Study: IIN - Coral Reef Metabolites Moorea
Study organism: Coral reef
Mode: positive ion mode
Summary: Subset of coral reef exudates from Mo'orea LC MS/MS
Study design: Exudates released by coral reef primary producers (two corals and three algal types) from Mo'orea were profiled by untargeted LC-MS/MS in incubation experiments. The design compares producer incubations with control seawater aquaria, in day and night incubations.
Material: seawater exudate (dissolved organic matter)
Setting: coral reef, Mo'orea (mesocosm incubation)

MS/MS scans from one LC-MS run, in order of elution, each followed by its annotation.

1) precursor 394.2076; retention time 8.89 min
115.0755 100 C6H11O2+
129.0183 16 C5H5O4+
299.1483 15 C15H23O6+ (loss of C2H9NO3)
143.0340 15 C6H7O4+
171.0290 15 C7H7O5+
185.0812 10 C9H13O4+
157.0134 8 C6H5O5+
139.0027 8
231.0504 3
377.1996 3
359.1856 2
217.1075 2
345.1711 2
141.0546 2
What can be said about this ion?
C17H32NO9+; most likely C17H28O9 as [M+NH4]+. No structure assigned. Class: Carboxylic acids and derivatives. Estimated probability 0.95.

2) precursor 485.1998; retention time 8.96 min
485.1999 100 precursor
425.1786 46 C19H30NaO9+ (loss of C2H4O2)
325.1259 19 C14H22NaO7+
385.1472 10 C16H26NaO9+
353.1211 8 C15H22NaO8+
101.0598 6 C5H9O2+
253.0683 5 C10H14NaO6+
341.1210 4 C14H22NaO8+
413.1420 2 C17H26NaO10+ (loss of C4H8O)
343.1380 1
197.0788 1
313.0896 1
Annotation?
C21H34NaO11+; most likely C21H34O11 as [M+Na]+. No structure assigned. Class: Carboxylic acids and derivatives. Estimated probability 0.97.

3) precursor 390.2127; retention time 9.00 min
187.0967 100 C9H15O4+
373.1863 93 C18H29O8+ (loss of NH3)
111.0442 52 C6H7O2+
129.0547 22 C6H9O3+
169.0862 19 C9H13O3+
101.0599 16 C5H9O2+
227.1280 13 C12H19O4+
83.0494 9 C5H7O+
245.1386 9 C12H21O5+
147.0654 5 C6H11O4+
95.0857 3
85.0286 3
123.0806 2
141.0910 2
Which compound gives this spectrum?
Ion formula C18H32NO8+; adduct and structure open. Class: Carboxylic acids and derivatives. Estimated probability 1.00.

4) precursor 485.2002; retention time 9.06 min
485.1996 100 precursor
325.1259 33 C14H22NaO7+
425.1786 28 C19H30NaO9+ (loss of C2H4O2)
101.0598 8 C5H9O2+
297.1303 7 C13H22NaO6+
353.1216 6 C15H22NaO8+
385.1465 6 C16H26NaO9+
225.0735 5 C9H14NaO5+
253.0683 5 C10H14NaO6+
207.0624 3 C9H12NaO4+
181.0850 3
119.0854 2 C9H11+
177.0919 2 C11H13O2+
143.0858 2 C11H11+
93.0701 2 C7H9+
175.0758 2 C11H11O2+
167.0703 2 C9H11O3+
95.0491 2 C6H7O+
107.0857 2 C8H11+
215.1073 2 C14H15O2+
105.0699 2 C8H9+
147.0804 2 C10H11O+
135.0806 2 C9H11O+
418.1942 2
203.1069 2 C13H15O2+
171.1167 2 C13H15+
447.3468 2
81.0700 2 C6H9+
131.0858 2 C10H11+
229.1231 2 C15H17O2+
139.0753 2 C8H11O2+
201.0910 2 C13H13O2+
99.0442 1
141.0527 1
121.0645 1
159.0807 1
Which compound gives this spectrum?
C21H34NaO11+; most likely C21H34O11 as [M+Na]+. No structure assigned. Estimated probability 0.95.

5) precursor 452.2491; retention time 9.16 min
129.0183 100 C5H5O4+
185.0810 58 C9H13O4+
131.0704 54 C6H11O3+
157.0134 42 C6H5O5+
139.0027 16
217.0346 9 C8H9O7+
259.1541 9 C13H23O5+
213.0759 7 C10H13O5+
447.3472 4
273.0968 4
111.0078 3
203.0914 2
Annotation?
C20H38NO10+; most likely C20H34O10 as [M+NH4]+. No structure assigned. Class: Carboxylic acids and derivatives. Estimated probability 0.98.

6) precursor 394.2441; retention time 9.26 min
129.0182 100 C5H5O4+
185.0809 94 C9H13O4+
259.1540 17 C13H23O5+
203.0914 16 C9H15O5+
157.0133 8 C6H5O5+
139.0026 3
147.0288 3
305.1595 3
111.0076 2
What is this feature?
C18H36NO8+; most likely C18H32O8 as [M+NH4]+. No structure assigned. Class: Carboxylic acids and derivatives. Estimated probability 0.99.

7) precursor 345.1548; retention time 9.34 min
157.0134 100 C6H5O5+
129.0183 51 C5H5O4+
139.0027 41
185.0811 29 C9H13O4+
285.1322 20
203.0912 11 C9H15O5+
113.0234 10 C5H5O3+
183.0657 8 C9H11O4+
211.0600 8 C10H11O5+
213.0757 8 C10H13O5+
303.1432 8 C14H23O7+ (loss of C2H2O)
111.0077 5 C5H3O3+
175.0239 5 C6H7O6+
257.1374 4
147.0287 3
313.1422 3
225.1277 3
239.1430 3
85.0286 3
217.0344 3
169.1013 3
115.0756 3
253.1228 2
327.1961 2
133.1014 2
107.0858 2
93.0700 2
271.1342 2
211.1122 2
327.2887 2
171.1167 2
201.0757 2
197.1321 2
Annotation?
Ion formula C16H25O8+; adduct and structure open. Estimated probability 1.00.

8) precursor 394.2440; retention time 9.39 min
129.0182 100 C5H5O4+
185.0808 77 C9H13O4+
259.1539 13 C13H23O5+
157.0132 13 C6H5O5+
341.1961 9 C18H29O6+ (loss of 2 H2O + NH3)
359.2067 7 C18H31O7+ (loss of H2O + NH3)
139.0025 6
183.0653 4
257.1382 3
213.0758 3
203.0913 3
111.0076 3
What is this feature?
C18H36NO8+; most likely C18H32O8 as [M+NH4]+. No structure assigned. Class: Carboxylic acids and derivatives. Estimated probability 1.00.
